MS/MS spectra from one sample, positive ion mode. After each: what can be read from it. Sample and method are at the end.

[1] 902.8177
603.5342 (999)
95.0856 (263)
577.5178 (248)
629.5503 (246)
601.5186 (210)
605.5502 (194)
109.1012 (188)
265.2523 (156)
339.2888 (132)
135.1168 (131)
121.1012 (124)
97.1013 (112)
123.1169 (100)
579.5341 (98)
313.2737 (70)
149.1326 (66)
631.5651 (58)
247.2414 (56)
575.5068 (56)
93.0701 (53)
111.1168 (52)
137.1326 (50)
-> Level 3: TG 54:3 | C57H104O6 | [M+NH4]+. RT = 71.0 min.
Peak assignments: 631.5651 = C41H75O4+; 629.5503 = C41H73O4+; 605.5502 = C39H73O4+; 603.5342 = C39H71O4+; 601.5186 = C39H69O4+; 579.5341 = C37H71O4+; 577.5178 = C37H69O4+; 339.2888 = C21H39O3+; 313.2737 = C19H37O3+; 265.2523 = C18H33O+; 247.2414 = C18H31+; 149.1326 = C11H17+; 137.1326 = C10H17+; 135.1168 = C10H15+; 123.1169 = C9H15+; 121.1012 = C9H13+; 111.1168 = C8H15+; 109.1012 = C8H13+; 97.1013 = C7H13+; 95.0856 = C7H11+; 93.0701 = C7H9+

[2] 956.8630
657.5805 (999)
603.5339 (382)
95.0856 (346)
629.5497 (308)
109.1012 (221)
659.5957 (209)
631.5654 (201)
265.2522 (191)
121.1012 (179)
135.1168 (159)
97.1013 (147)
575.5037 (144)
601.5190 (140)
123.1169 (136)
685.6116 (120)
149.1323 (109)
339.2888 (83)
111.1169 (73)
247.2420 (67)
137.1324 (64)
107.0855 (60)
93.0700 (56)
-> [M+NH4]+ of TG 58:4, C61H110O6 (rule-based lipid annotation). Only the total of carbons and double bonds is known. RT = 71.5 min.
Peak assignments: 685.6116 = C45H81O4+; 659.5957 = C43H79O4+; 657.5805 = C43H77O4+; 631.5654 = C41H75O4+; 629.5497 = C41H73O4+; 603.5339 = C39H71O4+; 601.5190 = C39H69O4+; 575.5037 = C37H67O4+; 339.2888 = C21H39O3+; 265.2522 = C18H33O+; 247.2420 = C18H31+; 149.1323 = C11H17+; 137.1324 = C10H17+; 135.1168 = C10H15+; 123.1169 = C9H15+; 121.1012 = C9H13+; 111.1169 = C8H15+; 109.1012 = C8H13+; 107.0855 = C8H11+; 97.1013 = C7H13+; 95.0856 = C7H11+; 93.0700 = C7H9+

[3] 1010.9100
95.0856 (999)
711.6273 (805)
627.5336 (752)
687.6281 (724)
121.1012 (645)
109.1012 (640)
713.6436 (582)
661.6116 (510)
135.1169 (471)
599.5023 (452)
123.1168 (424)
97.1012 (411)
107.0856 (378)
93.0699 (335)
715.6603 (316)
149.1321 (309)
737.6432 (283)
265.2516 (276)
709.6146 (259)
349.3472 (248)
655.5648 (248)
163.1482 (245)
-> Level 3: TG 62:5 | C65H116O6 | [M+NH4]+. Only the total of carbons and double bonds is known. RT = 72.4 min.
Peak assignments: 737.6432 = C49H85O4+; 715.6603 = C47H87O4+; 713.6436 = C47H85O4+; 711.6273 = C47H83O4+; 709.6146 = C47H81O4+; 687.6281 = C45H83O4+; 661.6116 = C43H81O4+; 655.5648 = C43H75O4+; 627.5336 = C41H71O4+; 599.5023 = C39H67O4+; 349.3472 = C24H45O+; 265.2516 = C18H33O+; 163.1482 = C12H19+; 149.1321 = C11H17+; 135.1169 = C10H15+; 123.1168 = C9H15+; 121.1012 = C9H13+; 109.1012 = C8H13+; 107.0856 = C8H11+; 97.1012 = C7H13+; 95.0856 = C7H11+; 93.0699 = C7H9+

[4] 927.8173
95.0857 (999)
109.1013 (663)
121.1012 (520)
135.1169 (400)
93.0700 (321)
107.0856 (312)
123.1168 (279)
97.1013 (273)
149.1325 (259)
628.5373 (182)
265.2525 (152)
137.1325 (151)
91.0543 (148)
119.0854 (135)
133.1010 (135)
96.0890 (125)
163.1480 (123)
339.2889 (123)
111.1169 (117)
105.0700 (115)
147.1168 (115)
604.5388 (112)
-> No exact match. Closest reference: TG 56:5 ([M+NH4]+ 926.8171), shifted by +0.9952 (+N -CH). Ion C58H107N2O6+, neutral C58H103NO6. The link is tentative. RT = 70.1 min.
Peak assignments: 339.2889 = C21H39O3+; 265.2525 = C18H33O+; 163.1480 = C12H19+; 149.1325 = C11H17+; 147.1168 = C11H15+; 137.1325 = C10H17+; 135.1169 = C10H15+; 133.1010 = C10H13+; 123.1168 = C9H15+; 121.1012 = C9H13+; 119.0854 = C9H11+; 111.1169 = C8H15+; 109.1013 = C8H13+; 107.0856 = C8H11+; 105.0700 = C8H9+; 97.1013 = C7H13+; 95.0857 = C7H11+; 93.0700 = C7H9+; 91.0543 = C7H7+

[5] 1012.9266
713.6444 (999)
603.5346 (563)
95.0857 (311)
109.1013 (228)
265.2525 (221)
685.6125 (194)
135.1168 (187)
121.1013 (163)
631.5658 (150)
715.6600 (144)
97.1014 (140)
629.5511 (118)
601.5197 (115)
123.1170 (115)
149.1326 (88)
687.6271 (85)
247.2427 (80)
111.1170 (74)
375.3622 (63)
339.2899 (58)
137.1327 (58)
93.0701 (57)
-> Level 3: TG 62:4 | C65H118O6 | [M+NH4]+. Only the total of carbons and double bonds is known. RT = 72.7 min.
Peak assignments: 715.6600 = C47H87O4+; 713.6444 = C47H85O4+; 687.6271 = C45H83O4+; 685.6125 = C45H81O4+; 631.5658 = C41H75O4+; 629.5511 = C41H73O4+; 603.5346 = C39H71O4+; 601.5197 = C39H69O4+; 375.3622 = C26H47O+; 339.2899 = C21H39O3+; 265.2525 = C18H33O+; 247.2427 = C18H31+; 149.1326 = C11H17+; 137.1327 = C10H17+; 135.1168 = C10H15+; 123.1170 = C9H15+; 121.1013 = C9H13+; 111.1170 = C8H15+; 109.1013 = C8H13+; 97.1014 = C7H13+; 95.0857 = C7H11+; 93.0701 = C7H9+

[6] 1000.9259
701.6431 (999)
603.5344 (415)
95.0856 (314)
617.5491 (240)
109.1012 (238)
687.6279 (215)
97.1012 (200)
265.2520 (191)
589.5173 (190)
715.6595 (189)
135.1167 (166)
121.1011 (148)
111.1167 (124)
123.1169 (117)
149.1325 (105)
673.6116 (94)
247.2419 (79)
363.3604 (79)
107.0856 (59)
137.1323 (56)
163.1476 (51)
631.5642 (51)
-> [M+NH4]+ of TG 61:3, C64H118O6 (rule-based lipid annotation). RT = 73.0 min.
Peak assignments: 715.6595 = C47H87O4+; 701.6431 = C46H85O4+; 687.6279 = C45H83O4+; 673.6116 = C44H81O4+; 631.5642 = C41H75O4+; 617.5491 = C40H73O4+; 603.5344 = C39H71O4+; 589.5173 = C38H69O4+; 265.2520 = C18H33O+; 247.2419 = C18H31+; 163.1476 = C12H19+; 149.1325 = C11H17+; 137.1323 = C10H17+; 135.1167 = C10H15+; 123.1169 = C9H15+; 121.1011 = C9H13+; 111.1167 = C8H15+; 109.1012 = C8H13+; 107.0856 = C8H11+; 97.1012 = C7H13+; 95.0856 = C7H11+

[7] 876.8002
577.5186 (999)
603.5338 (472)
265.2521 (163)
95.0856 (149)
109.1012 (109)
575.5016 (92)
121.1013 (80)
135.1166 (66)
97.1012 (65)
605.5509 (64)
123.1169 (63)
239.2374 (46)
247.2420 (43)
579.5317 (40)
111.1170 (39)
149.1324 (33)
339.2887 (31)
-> Level 3: TG 52:2 | C55H102O6 | [M+NH4]+. RT = 70.9 min.
Peak assignments: 605.5509 = C39H73O4+; 603.5338 = C39H71O4+; 577.5186 = C37H69O4+; 575.5016 = C37H67O4+; 265.2521 = C18H33O+; 247.2420 = C18H31+; 239.2374 = C16H31O+; 135.1166 = C10H15+; 123.1169 = C9H15+; 121.1013 = C9H13+; 109.1012 = C8H13+; 97.1012 = C7H13+; 95.0856 = C7H11+

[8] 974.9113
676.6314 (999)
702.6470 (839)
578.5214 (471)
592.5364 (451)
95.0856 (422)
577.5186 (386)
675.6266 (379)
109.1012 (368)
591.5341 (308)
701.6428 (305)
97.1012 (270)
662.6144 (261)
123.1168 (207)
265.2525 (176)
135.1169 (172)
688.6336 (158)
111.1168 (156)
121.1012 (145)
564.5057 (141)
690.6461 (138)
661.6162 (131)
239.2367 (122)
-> [M+NH4]+ of TG 59:2, C62H116O6 (rule-based lipid annotation). Sum composition; the individual chains are not resolved. RT = 72.9 min.
Peak assignments: 701.6428 = C46H85O4+; 688.6336 = C45H84O4+•; 675.6266 = C44H83O4+; 591.5341 = C38H71O4+; 577.5186 = C37H69O4+; 265.2525 = C18H33O+; 239.2367 = C16H31O+; 135.1169 = C10H15+; 123.1168 = C9H15+; 121.1012 = C9H13+; 111.1168 = C8H15+; 109.1012 = C8H13+; 97.1012 = C7H13+; 95.0856 = C7H11+

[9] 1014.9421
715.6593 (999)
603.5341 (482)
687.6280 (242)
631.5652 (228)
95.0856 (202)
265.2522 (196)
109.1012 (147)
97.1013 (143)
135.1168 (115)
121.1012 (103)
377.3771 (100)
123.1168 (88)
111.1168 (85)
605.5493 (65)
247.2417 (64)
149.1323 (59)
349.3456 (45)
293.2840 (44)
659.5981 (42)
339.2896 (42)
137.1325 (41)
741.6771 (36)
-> Level 3: TG 62:3 | C65H120O6 | [M+NH4]+. Only the total of carbons and double bonds is known. RT = 73.1 min.
Peak assignments: 715.6593 = C47H87O4+; 687.6280 = C45H83O4+; 659.5981 = C43H79O4+; 631.5652 = C41H75O4+; 605.5493 = C39H73O4+; 603.5341 = C39H71O4+; 377.3771 = C26H49O+; 349.3456 = C24H45O+; 339.2896 = C21H39O3+; 293.2840 = C20H37O+; 265.2522 = C18H33O+; 247.2417 = C18H31+; 149.1323 = C11H17+; 137.1325 = C10H17+; 135.1168 = C10H15+; 123.1168 = C9H15+; 121.1012 = C9H13+; 111.1168 = C8H15+; 109.1012 = C8H13+; 97.1013 = C7H13+; 95.0856 = C7H11+

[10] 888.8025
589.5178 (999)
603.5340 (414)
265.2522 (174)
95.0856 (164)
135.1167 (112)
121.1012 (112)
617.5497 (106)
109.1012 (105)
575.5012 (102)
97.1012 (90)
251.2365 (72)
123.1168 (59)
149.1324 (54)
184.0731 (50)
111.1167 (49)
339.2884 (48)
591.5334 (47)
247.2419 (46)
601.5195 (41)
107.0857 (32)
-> [M+NH4]+ of TG 53:3, C56H102O6 (rule-based lipid annotation). RT = 70.3 min.
Peak assignments: 617.5497 = C40H73O4+; 603.5340 = C39H71O4+; 601.5195 = C39H69O4+; 591.5334 = C38H71O4+; 589.5178 = C38H69O4+; 575.5012 = C37H67O4+; 339.2884 = C21H39O3+; 265.2522 = C18H33O+; 251.2365 = C17H31O+; 247.2419 = C18H31+; 149.1324 = C11H17+; 135.1167 = C10H15+; 123.1168 = C9H15+; 121.1012 = C9H13+; 111.1167 = C8H15+; 109.1012 = C8H13+; 97.1012 = C7H13+; 95.0856 = C7H11+

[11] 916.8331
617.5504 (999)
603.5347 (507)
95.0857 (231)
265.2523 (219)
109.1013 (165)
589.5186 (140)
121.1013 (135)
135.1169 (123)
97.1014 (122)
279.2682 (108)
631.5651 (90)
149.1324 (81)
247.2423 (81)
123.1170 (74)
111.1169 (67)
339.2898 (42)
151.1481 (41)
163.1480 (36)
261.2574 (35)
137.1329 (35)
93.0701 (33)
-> triacylglycerol; TG 55:3; C58H106O6; [M+NH4]+. Only the total of carbons and double bonds is known. RT = 71.0 min.
Peak assignments: 631.5651 = C41H75O4+; 617.5504 = C40H73O4+; 603.5347 = C39H71O4+; 589.5186 = C38H69O4+; 339.2898 = C21H39O3+; 279.2682 = C19H35O+; 265.2523 = C18H33O+; 247.2423 = C18H31+; 151.1481 = C11H19+; 149.1324 = C11H17+; 135.1169 = C10H15+; 123.1170 = C9H15+; 121.1013 = C9H13+; 111.1169 = C8H15+; 109.1013 = C8H13+; 97.1014 = C7H13+; 95.0857 = C7H11+

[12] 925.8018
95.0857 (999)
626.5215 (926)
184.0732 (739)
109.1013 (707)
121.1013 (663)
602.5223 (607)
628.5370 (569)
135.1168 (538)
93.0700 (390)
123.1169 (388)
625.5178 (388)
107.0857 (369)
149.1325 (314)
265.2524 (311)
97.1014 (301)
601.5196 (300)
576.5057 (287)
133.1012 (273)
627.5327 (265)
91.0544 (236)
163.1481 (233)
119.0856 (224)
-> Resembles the [M+NH4]+ spectrum of TG 54:6 (m/z 896.7702); the precursor differs by +CH3N. Ion C58H105N2O6+, neutral C58H101NO6. The formula is firmer than the structure. RT = 69.6 min.
Peak assignments: 625.5178 = C41H69O4+; 601.5196 = C39H69O4+; 265.2524 = C18H33O+; 163.1481 = C12H19+; 149.1325 = C11H17+; 135.1168 = C10H15+; 133.1012 = C10H13+; 123.1169 = C9H15+; 121.1013 = C9H13+; 119.0856 = C9H11+; 109.1013 = C8H13+; 107.0857 = C8H11+; 97.1014 = C7H13+; 95.0857 = C7H11+; 93.0700 = C7H9+; 91.0544 = C7H7+

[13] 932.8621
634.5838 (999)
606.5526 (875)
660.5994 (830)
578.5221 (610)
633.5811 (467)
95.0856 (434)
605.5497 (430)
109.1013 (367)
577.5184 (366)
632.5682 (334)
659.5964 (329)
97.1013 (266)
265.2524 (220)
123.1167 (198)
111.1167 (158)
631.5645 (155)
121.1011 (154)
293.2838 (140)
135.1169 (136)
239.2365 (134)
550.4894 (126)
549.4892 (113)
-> Level 3: TG 56:2 | C59H110O6 | [M+NH4]+. Only the total of carbons and double bonds is known. RT = 72.0 min.
Peak assignments: 659.5964 = C43H79O4+; 633.5811 = C41H77O4+; 631.5645 = C41H75O4+; 605.5497 = C39H73O4+; 577.5184 = C37H69O4+; 549.4892 = C35H65O4+; 293.2838 = C20H37O+; 265.2524 = C18H33O+; 239.2365 = C16H31O+; 135.1169 = C10H15+; 123.1167 = C9H15+; 121.1011 = C9H13+; 111.1167 = C8H15+; 109.1013 = C8H13+; 97.1013 = C7H13+; 95.0856 = C7H11+

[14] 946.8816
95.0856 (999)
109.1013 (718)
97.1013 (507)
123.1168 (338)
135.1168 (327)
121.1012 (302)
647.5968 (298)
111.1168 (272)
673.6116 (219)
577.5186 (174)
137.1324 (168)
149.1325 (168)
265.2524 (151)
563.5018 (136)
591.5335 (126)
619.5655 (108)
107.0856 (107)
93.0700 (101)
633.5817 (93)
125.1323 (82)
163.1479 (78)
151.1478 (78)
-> triacylglycerol; TG 57:2; C60H112O6; [M+NH4]+. Sum composition; the individual chains are not resolved. RT = 72.3 min.
Peak assignments: 673.6116 = C44H81O4+; 647.5968 = C42H79O4+; 633.5817 = C41H77O4+; 619.5655 = C40H75O4+; 591.5335 = C38H71O4+; 577.5186 = C37H69O4+; 563.5018 = C36H67O4+; 265.2524 = C18H33O+; 163.1479 = C12H19+; 151.1478 = C11H19+; 149.1325 = C11H17+; 137.1324 = C10H17+; 135.1168 = C10H15+; 125.1323 = C9H17+; 123.1168 = C9H15+; 121.1012 = C9H13+; 111.1168 = C8H15+; 109.1013 = C8H13+; 107.0856 = C8H11+; 97.1013 = C7H13+; 95.0856 = C7H11+; 93.0700 = C7H9+

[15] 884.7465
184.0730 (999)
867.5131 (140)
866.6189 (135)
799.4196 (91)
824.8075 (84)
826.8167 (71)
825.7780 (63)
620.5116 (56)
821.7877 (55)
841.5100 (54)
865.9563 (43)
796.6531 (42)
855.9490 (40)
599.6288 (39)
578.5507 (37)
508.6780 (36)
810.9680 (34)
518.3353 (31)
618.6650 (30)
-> ether phosphatidylcholine; PC O-44:2; C52H102NO7P; [M+H]+. RT = 89.7 min.
Peak assignments: 184.0730 = C5H15NO4P+

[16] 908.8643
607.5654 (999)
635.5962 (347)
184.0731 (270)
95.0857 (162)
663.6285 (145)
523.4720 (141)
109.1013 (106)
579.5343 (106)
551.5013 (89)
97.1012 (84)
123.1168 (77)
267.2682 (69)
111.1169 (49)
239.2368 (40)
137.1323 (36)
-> [M+NH4]+ of TG 54:0, C57H110O6 (rule-based lipid annotation). Only the total of carbons and double bonds is known. RT = 72.7 min.
Peak assignments: 663.6285 = C43H83O4+; 635.5962 = C41H79O4+; 607.5654 = C39H75O4+; 579.5343 = C37H71O4+; 551.5013 = C35H67O4+; 523.4720 = C33H63O4+; 267.2682 = C18H35O+; 239.2368 = C16H31O+; 123.1168 = C9H15+; 111.1169 = C8H15+; 109.1013 = C8H13+; 97.1012 = C7H13+; 95.0857 = C7H11+

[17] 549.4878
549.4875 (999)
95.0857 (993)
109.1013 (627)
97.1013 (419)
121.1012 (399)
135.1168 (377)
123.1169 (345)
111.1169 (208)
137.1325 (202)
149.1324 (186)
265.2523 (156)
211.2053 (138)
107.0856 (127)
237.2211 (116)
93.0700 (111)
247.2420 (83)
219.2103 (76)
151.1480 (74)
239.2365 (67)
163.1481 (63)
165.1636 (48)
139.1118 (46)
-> Ion formula C35H65O4+; adduct and structure open. (p = 0.99). RT = 68.9 min.
Peak assignments: 549.4875 = C35H65O4+ precursor; 265.2523 = C18H33O+; 247.2420 = C18H31+; 239.2365 = C16H31O+; 237.2211 = C16H29O+; 219.2103 = C16H27+; 211.2053 = C14H27O+; 165.1636 = C12H21+; 163.1481 = C12H19+; 151.1480 = C11H19+; 149.1324 = C11H17+; 139.1118 = C9H15O+; 137.1325 = C10H17+; 135.1168 = C10H15+; 123.1169 = C9H15+; 121.1012 = C9H13+; 111.1169 = C8H15+; 109.1013 = C8H13+; 107.0856 = C8H11+; 97.1013 = C7H13+; 95.0857 = C7H11+; 93.0700 = C7H9+

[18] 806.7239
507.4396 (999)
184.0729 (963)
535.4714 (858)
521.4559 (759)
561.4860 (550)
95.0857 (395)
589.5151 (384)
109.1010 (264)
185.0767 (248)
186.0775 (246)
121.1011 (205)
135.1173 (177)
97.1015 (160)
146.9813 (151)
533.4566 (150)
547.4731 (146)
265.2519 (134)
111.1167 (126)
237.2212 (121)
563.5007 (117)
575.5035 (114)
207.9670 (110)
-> triacylglycerol; TG 47:2; C50H92O6; [M+NH4]+. RT = 68.5 min.
Peak assignments: 575.5035 = C37H67O4+; 561.4860 = C36H65O4+; 547.4731 = C35H63O4+; 535.4714 = C34H63O4+; 533.4566 = C34H61O4+; 521.4559 = C33H61O4+; 507.4396 = C32H59O4+; 265.2519 = C18H33O+; 237.2212 = C16H29O+; 135.1173 = C10H15+; 121.1011 = C9H13+; 111.1167 = C8H15+; 109.1010 = C8H13+; 97.1015 = C7H13+; 95.0857 = C7H11+

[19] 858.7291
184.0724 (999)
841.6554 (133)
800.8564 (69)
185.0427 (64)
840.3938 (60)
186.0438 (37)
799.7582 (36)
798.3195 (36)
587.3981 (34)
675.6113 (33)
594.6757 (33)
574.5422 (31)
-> Level 3: PC O-42:1 | C50H100NO7P | [M+H]+. RT = 84.1 min.
Peak assignments: 184.0724 = C5H15NO4P+

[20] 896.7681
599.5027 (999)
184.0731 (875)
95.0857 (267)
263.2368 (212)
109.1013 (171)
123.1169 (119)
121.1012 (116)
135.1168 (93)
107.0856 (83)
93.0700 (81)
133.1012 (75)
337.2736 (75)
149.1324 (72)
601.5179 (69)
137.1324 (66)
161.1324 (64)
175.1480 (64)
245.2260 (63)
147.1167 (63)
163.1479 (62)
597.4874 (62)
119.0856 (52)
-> triacylglycerol; TG 54:6; C57H98O6; [M+NH4]+. Only the total of carbons and double bonds is known. RT = 68.6 min.
Peak assignments: 601.5179 = C39H69O4+; 599.5027 = C39H67O4+; 597.4874 = C39H65O4+; 337.2736 = C21H37O3+; 263.2368 = C18H31O+; 245.2260 = C18H29+; 175.1480 = C13H19+; 163.1479 = C12H19+; 161.1324 = C12H17+; 149.1324 = C11H17+; 147.1167 = C11H15+; 137.1324 = C10H17+; 135.1168 = C10H15+; 133.1012 = C10H13+; 123.1169 = C9H15+; 121.1012 = C9H13+; 119.0856 = C9H11+; 109.1013 = C8H13+; 107.0856 = C8H11+; 95.0857 = C7H11+; 93.0700 = C7H9+

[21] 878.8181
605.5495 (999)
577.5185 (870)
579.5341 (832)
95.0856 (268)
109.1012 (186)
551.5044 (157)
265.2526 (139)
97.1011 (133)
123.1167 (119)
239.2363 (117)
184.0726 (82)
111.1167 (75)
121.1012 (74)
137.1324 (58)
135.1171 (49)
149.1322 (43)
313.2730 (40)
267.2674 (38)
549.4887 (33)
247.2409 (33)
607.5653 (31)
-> Lipid: TG 52:1 (C55H104O6, [M+NH4]+). RT = 71.6 min.
Peak assignments: 605.5495 = C39H73O4+; 579.5341 = C37H71O4+; 577.5185 = C37H69O4+; 551.5044 = C35H67O4+; 265.2526 = C18H33O+; 239.2363 = C16H31O+; 149.1322 = C11H17+; 137.1324 = C10H17+; 135.1171 = C10H15+; 123.1167 = C9H15+; 121.1012 = C9H13+; 111.1167 = C8H15+; 109.1012 = C8H13+; 97.1011 = C7H13+; 95.0856 = C7H11+

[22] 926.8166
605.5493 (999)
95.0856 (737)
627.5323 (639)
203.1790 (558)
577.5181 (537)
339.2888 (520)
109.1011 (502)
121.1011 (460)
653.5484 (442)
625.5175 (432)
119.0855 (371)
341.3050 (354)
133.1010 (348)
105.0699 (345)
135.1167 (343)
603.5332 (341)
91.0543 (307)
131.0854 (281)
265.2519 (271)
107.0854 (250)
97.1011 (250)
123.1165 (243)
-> triacylglycerol; TG 56:5; C59H104O6; [M+NH4]+. RT = 70.6 min.
Peak assignments: 653.5484 = C43H73O4+; 627.5323 = C41H71O4+; 625.5175 = C41H69O4+; 605.5493 = C39H73O4+; 603.5332 = C39H71O4+; 577.5181 = C37H69O4+; 341.3050 = C21H41O3+; 339.2888 = C21H39O3+; 265.2519 = C18H33O+; 203.1790 = C15H23+; 135.1167 = C10H15+; 133.1010 = C10H13+; 131.0854 = C10H11+; 123.1165 = C9H15+; 121.1011 = C9H13+; 119.0855 = C9H11+; 109.1011 = C8H13+; 107.0854 = C8H11+; 105.0699 = C8H9+; 97.1011 = C7H13+; 95.0856 = C7H11+; 91.0543 = C7H7+

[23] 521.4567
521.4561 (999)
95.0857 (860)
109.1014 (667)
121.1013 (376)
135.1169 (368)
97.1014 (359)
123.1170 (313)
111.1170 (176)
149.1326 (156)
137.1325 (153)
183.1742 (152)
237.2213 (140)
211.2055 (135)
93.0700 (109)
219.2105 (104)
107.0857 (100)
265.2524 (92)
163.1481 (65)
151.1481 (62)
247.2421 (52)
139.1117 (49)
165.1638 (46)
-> Ion formula C33H61O4+; adduct and structure open. Likely class: Glycerolipids. (p = 1.00). RT = 69.0 min.
Peak assignments: 521.4561 = C33H61O4+ precursor; 265.2524 = C18H33O+; 247.2421 = C18H31+; 237.2213 = C16H29O+; 219.2105 = C16H27+; 211.2055 = C14H27O+; 183.1742 = C12H23O+; 165.1638 = C12H21+; 163.1481 = C12H19+; 151.1481 = C11H19+; 149.1326 = C11H17+; 139.1117 = C9H15O+; 137.1325 = C10H17+; 135.1169 = C10H15+; 123.1170 = C9H15+; 121.1013 = C9H13+; 111.1170 = C8H15+; 109.1014 = C8H13+; 107.0857 = C8H11+; 97.1014 = C7H13+; 95.0857 = C7H11+; 93.0700 = C7H9+

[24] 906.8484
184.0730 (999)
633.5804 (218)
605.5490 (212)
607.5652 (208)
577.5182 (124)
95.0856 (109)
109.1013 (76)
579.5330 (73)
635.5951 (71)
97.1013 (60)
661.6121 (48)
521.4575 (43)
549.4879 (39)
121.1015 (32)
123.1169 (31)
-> [M+NH4]+ of TG 54:1, C57H108O6 (rule-based lipid annotation). Only the total of carbons and double bonds is known. RT = 72.4 min.
Peak assignments: 661.6121 = C43H81O4+; 635.5951 = C41H79O4+; 633.5804 = C41H77O4+; 607.5652 = C39H75O4+; 605.5490 = C39H73O4+; 579.5330 = C37H71O4+; 577.5182 = C37H69O4+; 521.4575 = C33H61O4+; 109.1013 = C8H13+; 97.1013 = C7H13+; 95.0856 = C7H11+

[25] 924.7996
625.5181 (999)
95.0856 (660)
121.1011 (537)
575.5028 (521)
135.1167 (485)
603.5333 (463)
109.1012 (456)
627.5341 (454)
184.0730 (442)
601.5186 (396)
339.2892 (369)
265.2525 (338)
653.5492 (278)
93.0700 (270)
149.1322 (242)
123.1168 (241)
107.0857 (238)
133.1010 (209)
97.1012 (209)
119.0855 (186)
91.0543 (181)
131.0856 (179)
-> Level 3: TG 56:6 | C59H102O6 | [M+NH4]+. RT = 69.7 min.
Peak assignments: 653.5492 = C43H73O4+; 627.5341 = C41H71O4+; 625.5181 = C41H69O4+; 603.5333 = C39H71O4+; 601.5186 = C39H69O4+; 575.5028 = C37H67O4+; 339.2892 = C21H39O3+; 265.2525 = C18H33O+; 149.1322 = C11H17+; 135.1167 = C10H15+; 133.1010 = C10H13+; 131.0856 = C10H11+; 123.1168 = C9H15+; 121.1011 = C9H13+; 119.0855 = C9H11+; 109.1012 = C8H13+; 107.0857 = C8H11+; 97.1012 = C7H13+; 95.0856 = C7H11+; 93.0700 = C7H9+; 91.0543 = C7H7+

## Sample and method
Species: Homo sapiens
Acquired on: LTQ Orbitrap Velos
Sample: material: cultured lung cells, lipid extract; treatment: mock infection; time: 36 h; method: lipidomics LC-MS/MS, positive mode, C18 column, LTQ Orbitrap Velos; extract: MPLEx chloroform/methanol, organic phase (lipids); strain: Calu-3
Project: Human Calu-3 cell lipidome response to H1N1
Keywords: omics, lipidomics, H7N9
